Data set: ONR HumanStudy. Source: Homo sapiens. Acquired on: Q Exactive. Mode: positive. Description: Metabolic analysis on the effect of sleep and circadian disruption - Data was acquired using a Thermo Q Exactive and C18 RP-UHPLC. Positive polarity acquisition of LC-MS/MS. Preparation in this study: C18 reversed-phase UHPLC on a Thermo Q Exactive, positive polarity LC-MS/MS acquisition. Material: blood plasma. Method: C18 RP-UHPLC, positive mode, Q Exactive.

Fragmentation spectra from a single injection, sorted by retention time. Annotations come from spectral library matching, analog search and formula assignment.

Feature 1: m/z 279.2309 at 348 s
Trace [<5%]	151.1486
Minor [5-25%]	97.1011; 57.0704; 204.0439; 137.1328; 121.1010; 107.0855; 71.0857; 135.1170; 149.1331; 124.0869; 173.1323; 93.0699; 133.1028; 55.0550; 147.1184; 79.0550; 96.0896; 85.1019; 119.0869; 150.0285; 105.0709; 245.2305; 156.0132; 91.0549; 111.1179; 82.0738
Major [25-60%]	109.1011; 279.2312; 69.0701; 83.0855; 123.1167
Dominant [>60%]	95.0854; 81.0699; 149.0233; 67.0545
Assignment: Ion formula C18H31O2+; adduct and structure open. (p = 1.00).
Assigned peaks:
55.0550 C4H7+
57.0704 C4H9+
67.0545 C5H7+
69.0701 C5H9+
71.0857 C5H11+
79.0550 C6H7+
81.0699 C6H9+
83.0855 C6H11+
85.1019 C6H13+
91.0549 C7H7+
93.0699 C7H9+
95.0854 C7H11+
97.1011 C7H13+
107.0855 C8H11+
109.1011 C8H13+
121.1010 C9H13+
123.1167 C9H15+
135.1170 C10H15+
137.1328 C10H17+
149.1331 C11H17+
151.1486 C11H19+
279.2312 C18H31O2+ (precursor)

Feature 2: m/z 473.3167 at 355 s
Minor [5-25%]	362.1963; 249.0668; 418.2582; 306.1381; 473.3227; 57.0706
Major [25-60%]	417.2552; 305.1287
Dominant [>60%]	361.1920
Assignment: Ion C29H46O3P+, likely [M+H]+ of C29H45O3P; structure open. Class: Benzene and substituted derivatives. (p = 0.94).
Chance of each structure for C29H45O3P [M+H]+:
CC(C)(C)c1ccc(OP(C)(=O)Oc2ccc(C(C)(C)C)cc2C(C)(C)C)c(C(C)(C)C)c1, p=25%
bis(2,4-ditert-butylphenyl) methyl phosphite, COP(Oc1ccc(C(C)(C)C)cc1C(C)(C)C)Oc1ccc(C(C)(C)C)cc1C(C)(C)C, p=14%
Cc1cc(C(C)(C)C)c(OP(O)Oc2ccc(C(C)(C)C)cc2C(C)(C)C)c(C(C)(C)C)c1, p=11%
none of these, p=50%
Assigned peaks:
57.0706 C4H9+
249.0668 C13H14O3P+
305.1287 C17H22O3P+
361.1920 C21H30O3P+
417.2552 C25H38O3P+ (C4H8 lost)
473.3227 C29H46O3P+ (precursor)

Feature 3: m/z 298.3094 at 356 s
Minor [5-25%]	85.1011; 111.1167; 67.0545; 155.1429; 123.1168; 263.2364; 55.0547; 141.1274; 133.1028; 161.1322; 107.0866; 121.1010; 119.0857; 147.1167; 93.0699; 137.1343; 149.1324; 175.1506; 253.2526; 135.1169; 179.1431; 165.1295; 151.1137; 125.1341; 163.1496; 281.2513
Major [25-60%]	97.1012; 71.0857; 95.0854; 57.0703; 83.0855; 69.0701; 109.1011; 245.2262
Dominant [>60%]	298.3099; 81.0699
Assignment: Ion formula C19H40NO+; adduct and structure open. (p = 0.95).
Assigned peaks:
55.0547 C4H7+
57.0703 C4H9+
67.0545 C5H7+
69.0701 C5H9+
71.0857 C5H11+
81.0699 C6H9+
83.0855 C6H11+
85.1011 C6H13+
93.0699 C7H9+
95.0854 C7H11+
97.1012 C7H13+
109.1011 C8H13+
111.1167 C8H15+
121.1010 C9H13+
123.1168 C9H15+
135.1169 C10H15+
141.1274 C9H17O+
149.1324 C11H17+
155.1429 C10H19O+
253.2526 C17H33O+ (C2H7N lost)
298.3099 C19H40NO+ (precursor)

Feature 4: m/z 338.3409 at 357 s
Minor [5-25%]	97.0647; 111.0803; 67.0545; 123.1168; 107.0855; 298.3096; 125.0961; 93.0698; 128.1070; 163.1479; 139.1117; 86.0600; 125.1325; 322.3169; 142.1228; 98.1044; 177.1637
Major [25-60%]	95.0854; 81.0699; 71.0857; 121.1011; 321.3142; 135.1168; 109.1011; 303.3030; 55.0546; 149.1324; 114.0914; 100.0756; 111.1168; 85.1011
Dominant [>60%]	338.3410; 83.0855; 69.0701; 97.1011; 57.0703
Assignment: [M+H]+ of FA 22:1 amide, C22H43NO; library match, given at the level the spectrum supports. Double-bond position and branching are not determined. Compound class: fatty acid amide.
Assigned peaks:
55.0546 C4H7+
57.0703 C4H9+
67.0545 C5H7+
69.0701 C5H9+
71.0857 C5H11+
81.0699 C6H9+
83.0855 C6H11+
85.1011 C6H13+
86.0600 C4H8NO+
93.0698 C7H9+
95.0854 C7H11+
97.0647 C6H9O+
97.1011 C7H13+
100.0756 C5H10NO+
107.0855 C8H11+
109.1011 C8H13+
111.0803 C7H11O+
111.1168 C8H15+
114.0914 C6H12NO+
121.1011 C9H13+
123.1168 C9H15+
125.0961 C8H13O+
125.1325 C9H17+
128.1070 C7H14NO+
135.1168 C10H15+
139.1117 C9H15O+
142.1228 C8H16NO+
149.1324 C11H17+
163.1479 C12H19+
177.1637 C13H21+
303.3030 C22H39+ (H2O + NH3 lost)
321.3142 C22H41O+ (NH3 lost)
338.3410 C22H44NO+ (precursor)

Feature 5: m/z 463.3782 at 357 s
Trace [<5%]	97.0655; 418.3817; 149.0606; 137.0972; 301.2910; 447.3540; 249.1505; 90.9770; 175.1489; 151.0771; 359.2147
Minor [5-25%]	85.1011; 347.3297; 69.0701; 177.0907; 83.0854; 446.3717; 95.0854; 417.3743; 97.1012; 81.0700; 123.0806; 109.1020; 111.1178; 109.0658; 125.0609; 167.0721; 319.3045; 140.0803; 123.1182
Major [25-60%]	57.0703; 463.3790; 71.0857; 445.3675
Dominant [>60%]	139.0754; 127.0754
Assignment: Ion formula C29H51O4+; adduct and structure open. (p = 0.98).
Assigned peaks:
57.0703 C4H9+
69.0701 C5H9+
71.0857 C5H11+
81.0700 C6H9+
83.0854 C6H11+
85.1011 C6H13+
95.0854 C7H11+
97.0655 C6H9O+
97.1012 C7H13+
109.1020 C8H13+
123.0806 C8H11O+
127.0754 C7H11O2+
139.0754 C8H11O2+
177.0907 C11H13O2+
347.3297 C24H43O+
417.3743 C28H49O2+ (CH2O2 lost)
445.3675 C29H49O3+ (H2O lost)
463.3790 C29H51O4+ (precursor)

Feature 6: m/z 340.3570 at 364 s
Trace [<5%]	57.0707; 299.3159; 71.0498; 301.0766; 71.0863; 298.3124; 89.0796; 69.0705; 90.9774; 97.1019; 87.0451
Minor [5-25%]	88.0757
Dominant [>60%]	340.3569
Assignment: Ion C22H46NO+, likely [M+H]+ of C22H45NO; structure open. (p = 0.98).
Chance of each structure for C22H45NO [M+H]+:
N-octadecylbutanamide, CCCCCCCCCCCCCCCCCCNC(=O)CCC, p=47%
2-methyl-N-octadecylpropanamide, CCCCCCCCCCCCCCCCCCNC(=O)C(C)C, p=4%
none of these, p=49%
Assigned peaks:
57.0707 C4H9+
71.0498 C4H7O+
71.0863 C5H11+
88.0757 C4H10NO+
340.3569 C22H46NO+ (precursor)

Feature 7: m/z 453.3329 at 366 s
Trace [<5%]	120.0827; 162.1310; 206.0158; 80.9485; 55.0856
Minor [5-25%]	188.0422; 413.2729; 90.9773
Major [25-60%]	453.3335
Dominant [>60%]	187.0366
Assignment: Not annotated.

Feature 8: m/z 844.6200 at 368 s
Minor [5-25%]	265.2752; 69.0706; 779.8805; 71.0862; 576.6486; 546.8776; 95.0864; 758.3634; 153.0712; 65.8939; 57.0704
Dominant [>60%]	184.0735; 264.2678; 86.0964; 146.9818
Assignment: Ion formula C48H88NNaO7P+; adduct and structure open. Class: Glycerophospholipids. Another ion of the same compound would help confirm this. (p = 0.91).
Assigned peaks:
57.0704 C4H9+
69.0706 C5H9+
71.0862 C5H11+
86.0964 C5H12N+
95.0864 C7H11+
146.9818 C2H5NaO4P+
264.2678 C18H34N+

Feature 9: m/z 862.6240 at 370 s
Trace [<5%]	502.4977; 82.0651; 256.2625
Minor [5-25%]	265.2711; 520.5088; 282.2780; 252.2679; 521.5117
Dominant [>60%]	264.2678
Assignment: [M+H]+ of Hex2Cer 18:1;O2/16:0, C46H87NO13; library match, given at the level the spectrum supports.
Assigned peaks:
82.0651 C5H8N+
252.2679 C17H34N+
256.2625 C16H34NO+
264.2678 C18H34N+
282.2780 C18H36NO+
502.4977 C34H64NO+
520.5088 C34H66NO2+

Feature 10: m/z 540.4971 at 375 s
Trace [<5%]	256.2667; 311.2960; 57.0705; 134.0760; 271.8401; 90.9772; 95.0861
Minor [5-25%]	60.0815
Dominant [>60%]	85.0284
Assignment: Ion formula C33H66NO4+; adduct and structure open. (p = 1.00).
Assigned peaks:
60.0815 C3H10N+
85.0284 C4H5O2+

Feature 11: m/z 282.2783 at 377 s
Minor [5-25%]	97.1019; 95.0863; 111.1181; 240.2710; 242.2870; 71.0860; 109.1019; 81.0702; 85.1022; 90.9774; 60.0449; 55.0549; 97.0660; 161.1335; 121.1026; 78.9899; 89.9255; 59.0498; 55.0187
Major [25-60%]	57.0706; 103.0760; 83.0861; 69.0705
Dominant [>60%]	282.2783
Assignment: Ion formula C18H36NO+; adduct and structure open. (p = 1.00).
Chance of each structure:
CCCCCCC=CCCCCCCCCNC(C)=O as [M+H]+ (in silico), p=8%
N-[(2S,3R)-3-hydroxyhexadecan-2-yl]acetamide, CCCCCCCCCCCCCC(O)C(C)NC(C)=O as [M+H-H2O]+, p=4%
none of these, p=88%
Assigned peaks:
55.0187 C3H3O+
55.0549 C4H7+
57.0706 C4H9+
59.0498 C3H7O+
60.0449 C2H6NO+
69.0705 C5H9+
71.0860 C5H11+
81.0702 C6H9+
83.0861 C6H11+
95.0863 C7H11+
97.1019 C7H13+
109.1019 C8H13+
282.2783 C18H36NO+ (precursor)

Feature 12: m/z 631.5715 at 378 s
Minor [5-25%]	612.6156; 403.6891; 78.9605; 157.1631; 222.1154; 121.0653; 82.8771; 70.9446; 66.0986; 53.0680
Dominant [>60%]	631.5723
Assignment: Unassigned.

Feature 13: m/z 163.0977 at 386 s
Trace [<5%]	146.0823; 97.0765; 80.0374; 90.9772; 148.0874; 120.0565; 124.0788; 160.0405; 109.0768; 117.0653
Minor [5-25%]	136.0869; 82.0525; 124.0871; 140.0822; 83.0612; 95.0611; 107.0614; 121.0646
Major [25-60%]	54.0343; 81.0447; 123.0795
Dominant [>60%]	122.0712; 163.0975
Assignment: Ion formula C8H11N4+; adduct and structure open. (p = 1.00).
Assigned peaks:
54.0343 C3H4N+
81.0447 C4H5N2+ (C4H6N2 lost)
83.0612 C4H7N2+ (C4H4N2 lost)
95.0611 C5H7N2+ (C3H4N2 lost)
97.0765 C5H9N2+ (C3H2N2 lost)
122.0712 C6H8N3+ (C2H3N lost)
123.0795 C6H9N3+•
124.0871 C6H10N3+ (C2HN lost)
136.0869 C7H10N3+ (HCN lost)
163.0975 C8H11N4+ (precursor)

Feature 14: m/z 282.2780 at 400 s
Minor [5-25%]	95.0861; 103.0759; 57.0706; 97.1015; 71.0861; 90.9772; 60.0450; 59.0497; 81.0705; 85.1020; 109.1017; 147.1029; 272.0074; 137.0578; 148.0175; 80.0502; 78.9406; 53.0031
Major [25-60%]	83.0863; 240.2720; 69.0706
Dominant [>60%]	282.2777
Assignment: Ion formula C18H36NO+; adduct and structure open. (p = 1.00).
Chance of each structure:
CCCCCCC=CCCCCCCCCNC(C)=O as [M+H]+ (in silico), p=8%
N-[(2S,3R)-3-hydroxyhexadecan-2-yl]acetamide, CCCCCCCCCCCCCC(O)C(C)NC(C)=O as [M+H-H2O]+, p=4%
none of these, p=88%
Assigned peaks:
53.0031 C3HO+
57.0706 C4H9+
59.0497 C3H7O+
60.0450 C2H6NO+
69.0706 C5H9+
71.0861 C5H11+
80.0502 C5H6N+
81.0705 C6H9+
83.0863 C6H11+
85.1020 C6H13+
95.0861 C7H11+
97.1015 C7H13+
109.1017 C8H13+
282.2777 C18H36NO+ (precursor)

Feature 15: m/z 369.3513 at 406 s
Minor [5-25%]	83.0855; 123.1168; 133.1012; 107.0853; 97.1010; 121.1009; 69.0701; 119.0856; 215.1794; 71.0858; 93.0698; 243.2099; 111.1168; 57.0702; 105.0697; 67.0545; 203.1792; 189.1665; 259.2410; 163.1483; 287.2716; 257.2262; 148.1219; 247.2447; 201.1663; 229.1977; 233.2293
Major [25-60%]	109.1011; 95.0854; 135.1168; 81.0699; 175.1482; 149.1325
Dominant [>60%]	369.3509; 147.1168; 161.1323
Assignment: Ion formula C27H45+; adduct and structure open. Class: Steroids and steroid derivatives. (p = 1.00).
Assigned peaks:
57.0702 C4H9+
67.0545 C5H7+
69.0701 C5H9+
71.0858 C5H11+
81.0699 C6H9+
83.0855 C6H11+
93.0698 C7H9+
95.0854 C7H11+
97.1010 C7H13+
105.0697 C8H9+
107.0853 C8H11+
109.1011 C8H13+
111.1168 C8H15+
119.0856 C9H11+
121.1009 C9H13+
123.1168 C9H15+
133.1012 C10H13+
135.1168 C10H15+
147.1168 C11H15+
149.1325 C11H17+
161.1323 C12H17+
163.1483 C12H19+
175.1482 C13H19+
203.1792 C15H23+
215.1794 C16H23+
243.2099 C18H27+
257.2262 C19H29+
259.2410 C19H31+
287.2716 C21H35+ (C6H10 lost)
369.3509 C27H45+ (precursor)

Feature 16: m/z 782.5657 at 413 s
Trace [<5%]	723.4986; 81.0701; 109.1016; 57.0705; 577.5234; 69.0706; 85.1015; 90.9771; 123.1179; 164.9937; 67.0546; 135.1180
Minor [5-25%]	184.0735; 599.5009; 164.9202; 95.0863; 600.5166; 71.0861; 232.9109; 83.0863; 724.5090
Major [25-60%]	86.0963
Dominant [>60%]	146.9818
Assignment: Ion formula probably C42H82NNaO8P+. Class: Glycerophospholipids. (p = 0.64).
Assigned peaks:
71.0861 C5H11+
81.0701 C6H9+
83.0863 C6H11+
86.0963 C5H12N+
95.0863 C7H11+
146.9818 C2H5NaO4P+

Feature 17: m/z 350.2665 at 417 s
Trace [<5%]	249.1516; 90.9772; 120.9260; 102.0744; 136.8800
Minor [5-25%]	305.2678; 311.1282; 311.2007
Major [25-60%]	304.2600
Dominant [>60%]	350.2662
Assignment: No confident match or formula.

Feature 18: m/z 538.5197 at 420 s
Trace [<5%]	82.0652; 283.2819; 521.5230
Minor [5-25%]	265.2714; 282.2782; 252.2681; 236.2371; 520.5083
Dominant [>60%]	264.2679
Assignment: Fragments are those of a ceramide. Mass fits Cer 18:1;O2/16:0, C34H67NO3, as [M+H]+. Double-bond positions are not determined.
Assigned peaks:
236.2371 C16H30N+
252.2681 C17H34N+
264.2679 C18H34N+
282.2782 C18H36NO+
520.5083 C34H66NO2+ (H2O lost)
